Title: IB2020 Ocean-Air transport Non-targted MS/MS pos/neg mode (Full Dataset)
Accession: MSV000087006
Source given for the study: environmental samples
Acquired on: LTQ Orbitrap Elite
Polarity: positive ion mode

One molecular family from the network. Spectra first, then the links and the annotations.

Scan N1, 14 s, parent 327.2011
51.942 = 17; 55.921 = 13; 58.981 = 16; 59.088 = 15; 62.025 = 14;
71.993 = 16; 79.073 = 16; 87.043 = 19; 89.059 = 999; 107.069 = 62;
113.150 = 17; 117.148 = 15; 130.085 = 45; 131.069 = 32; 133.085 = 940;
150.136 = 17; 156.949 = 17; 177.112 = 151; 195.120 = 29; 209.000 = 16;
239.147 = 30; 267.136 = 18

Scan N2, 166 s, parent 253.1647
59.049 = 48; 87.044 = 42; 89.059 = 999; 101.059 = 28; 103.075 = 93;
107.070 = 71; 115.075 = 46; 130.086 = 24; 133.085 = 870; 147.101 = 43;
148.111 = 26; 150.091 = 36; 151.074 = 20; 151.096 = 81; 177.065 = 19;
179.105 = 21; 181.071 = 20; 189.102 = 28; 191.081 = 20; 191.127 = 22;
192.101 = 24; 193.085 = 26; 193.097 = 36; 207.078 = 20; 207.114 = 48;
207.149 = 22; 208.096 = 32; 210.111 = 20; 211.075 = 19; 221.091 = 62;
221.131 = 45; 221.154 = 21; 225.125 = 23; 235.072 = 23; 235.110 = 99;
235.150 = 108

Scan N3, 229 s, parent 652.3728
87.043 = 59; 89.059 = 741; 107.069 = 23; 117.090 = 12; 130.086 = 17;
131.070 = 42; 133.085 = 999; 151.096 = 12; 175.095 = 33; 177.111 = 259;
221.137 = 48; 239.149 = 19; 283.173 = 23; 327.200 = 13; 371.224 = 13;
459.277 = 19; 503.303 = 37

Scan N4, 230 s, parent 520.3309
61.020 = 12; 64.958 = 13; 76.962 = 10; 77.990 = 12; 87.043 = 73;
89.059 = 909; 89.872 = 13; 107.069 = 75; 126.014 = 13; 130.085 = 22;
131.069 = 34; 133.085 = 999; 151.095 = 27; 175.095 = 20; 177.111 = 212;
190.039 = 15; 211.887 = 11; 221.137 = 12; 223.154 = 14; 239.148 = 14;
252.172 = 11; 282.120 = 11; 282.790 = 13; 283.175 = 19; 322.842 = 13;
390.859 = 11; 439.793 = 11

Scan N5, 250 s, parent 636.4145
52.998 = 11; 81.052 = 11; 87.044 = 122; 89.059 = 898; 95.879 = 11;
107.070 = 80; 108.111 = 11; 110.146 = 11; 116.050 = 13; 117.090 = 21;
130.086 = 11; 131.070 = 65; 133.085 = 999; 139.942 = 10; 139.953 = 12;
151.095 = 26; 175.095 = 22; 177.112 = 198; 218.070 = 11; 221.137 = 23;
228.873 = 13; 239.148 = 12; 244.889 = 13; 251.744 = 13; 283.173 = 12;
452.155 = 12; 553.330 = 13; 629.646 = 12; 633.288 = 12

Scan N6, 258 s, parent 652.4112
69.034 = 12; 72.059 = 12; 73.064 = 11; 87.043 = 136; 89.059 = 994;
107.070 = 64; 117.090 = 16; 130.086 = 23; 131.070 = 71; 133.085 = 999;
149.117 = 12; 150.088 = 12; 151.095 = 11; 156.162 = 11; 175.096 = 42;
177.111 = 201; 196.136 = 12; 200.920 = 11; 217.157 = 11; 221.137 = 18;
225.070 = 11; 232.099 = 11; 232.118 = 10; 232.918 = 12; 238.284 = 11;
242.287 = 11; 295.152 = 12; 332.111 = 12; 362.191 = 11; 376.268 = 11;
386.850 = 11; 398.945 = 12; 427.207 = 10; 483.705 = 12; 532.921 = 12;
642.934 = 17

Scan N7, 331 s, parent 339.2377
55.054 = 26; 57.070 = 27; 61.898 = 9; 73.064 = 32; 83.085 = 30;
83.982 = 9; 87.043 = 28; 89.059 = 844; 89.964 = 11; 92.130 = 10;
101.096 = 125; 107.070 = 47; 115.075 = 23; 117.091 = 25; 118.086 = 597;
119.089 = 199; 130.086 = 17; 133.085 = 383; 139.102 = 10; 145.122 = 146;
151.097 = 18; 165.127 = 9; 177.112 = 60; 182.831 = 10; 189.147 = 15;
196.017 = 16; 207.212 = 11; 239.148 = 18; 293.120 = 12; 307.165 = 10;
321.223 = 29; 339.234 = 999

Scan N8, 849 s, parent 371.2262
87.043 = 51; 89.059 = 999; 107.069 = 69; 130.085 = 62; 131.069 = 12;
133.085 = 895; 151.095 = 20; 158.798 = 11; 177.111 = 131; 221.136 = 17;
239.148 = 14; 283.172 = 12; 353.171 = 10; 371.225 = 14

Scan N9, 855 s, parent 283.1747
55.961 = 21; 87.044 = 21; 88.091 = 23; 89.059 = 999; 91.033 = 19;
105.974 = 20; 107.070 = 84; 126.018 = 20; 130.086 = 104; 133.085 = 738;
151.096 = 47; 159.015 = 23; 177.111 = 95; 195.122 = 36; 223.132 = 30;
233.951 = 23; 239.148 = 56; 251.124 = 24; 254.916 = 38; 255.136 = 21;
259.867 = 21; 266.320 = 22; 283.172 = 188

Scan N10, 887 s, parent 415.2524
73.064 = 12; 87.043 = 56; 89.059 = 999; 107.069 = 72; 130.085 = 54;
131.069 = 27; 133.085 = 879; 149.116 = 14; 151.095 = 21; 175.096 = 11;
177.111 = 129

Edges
N10 - N8: 44.026 (+C2H4O)
N3 - N8: 281.147 (+C11H23NO7)
N4 - N8: 149.105 (+C6H15NO3)
N5 - N8: 265.188 (+C12H27NO5)
N8 - N1: 44.025 (+C2H4O)
N8 - N9: 88.051 (+C4H8O2)
N8 - N2: 118.062 (+C5H10O3)
N8 - N7: 31.989 (+O2)
N6 - N10: 237.159 (+C10H23NO5)

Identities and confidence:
N8: [M+H]+ of C16H34O9: Octaethylene glycol, OCCOCCOCCOCCOCCOCCOCCOCCO, or an isomer much like it.
N10: [M+H]+ of C18H38O10. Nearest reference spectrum Nonaethylene glycol, C(COCCOCCOCCOCCOCCOCCOCCO)OCCO; the fit is partial, so an isomer is as likely.
N3: Likely formula C27H54O16 ([M+NH4]+, ion C27H58NO16+).
N4: Fragment formulas: 177.111 C8H17O4+, 175.095 C8H15O4+, 133.085 C6H13O3+, 131.069 C6H11O3+, 89.059 C4H9O2+, 87.043 C4H7O2+. Level 2: undecaethylene glycol | C22H46O12 | [M+NH4]+ | OCCOCCOCCOCCOCCOCCOCCOCCOCCOCCOCCO Stereochemistry is not determined.
N5: Peaks explained: 177.112 C8H17O4+, 133.085 C6H13O3+, 131.070 C6H11O3+, 107.070 C4H11O3+, 89.059 C4H9O2+, 87.044 C4H7O2+. Likely formula C28H58O14 ([M+NH4]+, ion C28H62NO14+).
N1: [M+H]+ of C14H30O8: heptaethylene glycol, OCCOCCOCCOCCOCCOCCOCCO, or an isomer much like it.
N9: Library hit: Hexaethylene glycol; C12H26O7; [M+H]+; OCCOCCOCCOCCOCCOCCO.
N2: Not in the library, but it fragments like Tetraethyleneglycol monobutyl ether (CCCCOCCOCCOCCOCCO) offset by +1.9793 = +O -CH2. (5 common, 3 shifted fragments) Formula C11H24O6, [M+H]+. The link is tentative.
N7: Ion formula C16H35O7+; adduct and structure open.
N6: Fragment formulas: 177.111 C8H17O4+, 133.085 C6H13O3+, 89.059 C4H9O2+, 87.043 C4H7O2+. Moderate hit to HO-PEG14-OH, OCCOCCOCCOCCOCCOCCOCCOCCOCCOCCOCCOCCOCCOCCO; C28H58O15 as [M+NH4]+. The formula is firmer than the structure.
